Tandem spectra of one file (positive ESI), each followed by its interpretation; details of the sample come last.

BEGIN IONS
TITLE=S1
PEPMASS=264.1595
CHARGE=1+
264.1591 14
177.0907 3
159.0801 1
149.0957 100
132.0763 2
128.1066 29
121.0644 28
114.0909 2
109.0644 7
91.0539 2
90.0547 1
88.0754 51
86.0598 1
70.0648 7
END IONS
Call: The ion is C15H22NO3+. Likely class: Organooxygen compounds. Confidence 1.00. Elutes at 8.4 min. CE 35.
Peak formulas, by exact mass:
  264.1591 precursor
  149.0957 C10H13O+
  128.1066 C7H14NO+
  121.0644 C8H9O+
  109.0644 C7H9O+
  88.0754 C4H10NO+
  70.0648 C4H8N+

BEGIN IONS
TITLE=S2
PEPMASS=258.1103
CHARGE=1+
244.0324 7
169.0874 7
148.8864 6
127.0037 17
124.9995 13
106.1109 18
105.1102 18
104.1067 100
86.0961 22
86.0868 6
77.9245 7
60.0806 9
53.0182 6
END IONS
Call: The ion is C8H21NO6P+. Likely class: Glycerophospholipids. Confidence 1.00. Elutes at 8.5 min. CE 35.
Peak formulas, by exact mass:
  124.9995 C2H6O4P+
  104.1067 C5H14NO+
  86.0961 C5H12N+
  60.0806 C3H10N+

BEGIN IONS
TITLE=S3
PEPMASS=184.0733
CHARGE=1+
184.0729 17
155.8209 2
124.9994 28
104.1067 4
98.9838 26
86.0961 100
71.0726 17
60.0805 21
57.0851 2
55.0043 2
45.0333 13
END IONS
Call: The ion is C5H15NO4P+. Confidence 1.00. Elutes at 8.5 min. CE 35.
Peak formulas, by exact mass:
  184.0729 precursor
  124.9994 C2H6O4P+ loss of C3H9N
  98.9838 H4O4P+ loss of C5H11N
  86.0961 C5H12N+ loss of H3PO4
  60.0805 C3H10N+
  45.0333 C2H5O+

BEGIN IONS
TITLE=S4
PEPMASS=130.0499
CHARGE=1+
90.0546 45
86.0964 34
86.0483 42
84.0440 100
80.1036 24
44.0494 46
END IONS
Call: The ion is C5H8NO3+. Confidence 0.99. Elutes at 8.5 min. CE 35.
Peak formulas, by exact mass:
  84.0440 C4H6NO+ loss of CH2O2
  44.0494 C2H6N+ loss of C3H2O3
Candidates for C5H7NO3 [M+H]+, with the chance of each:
  CC(NC=C=O)C(=O)O (in silico): 0.12
  not listed: 0.88

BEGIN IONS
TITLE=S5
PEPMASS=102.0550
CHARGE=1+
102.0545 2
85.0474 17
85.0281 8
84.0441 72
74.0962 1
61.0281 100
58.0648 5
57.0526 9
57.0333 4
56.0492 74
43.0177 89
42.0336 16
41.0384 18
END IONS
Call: The ion is C4H8NO2+. Confidence 1.00. Elutes at 8.5 min. CE 35.
Peak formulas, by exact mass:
  102.0545 precursor
  85.0281 C4H5O2+ loss of NH3
  84.0441 C4H6NO+ loss of H2O
  61.0281 C2H5O2+ loss of C2H3N
  58.0648 C3H8N+ loss of CO2
  56.0492 C3H6N+ loss of CH2O2
  43.0177 C2H3O+ loss of C2H5NO
  42.0336 C2H4N+ loss of C2H4O2
  41.0384 C3H5+ loss of CH3NO2

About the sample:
Sample origin: Homo sapiens
Acquired on: Thermo Orbitrap Fusion Lumos Tribrid
Run details: treatment: CD19 CAR T cell therapy; clinical group: leukemia, long-term responder to CD19 CAR T therapy; time: day 28 after CAR T infusion; method: HILIC positive; material: bone marrow serum; sample source: Bone marrow serum
Study: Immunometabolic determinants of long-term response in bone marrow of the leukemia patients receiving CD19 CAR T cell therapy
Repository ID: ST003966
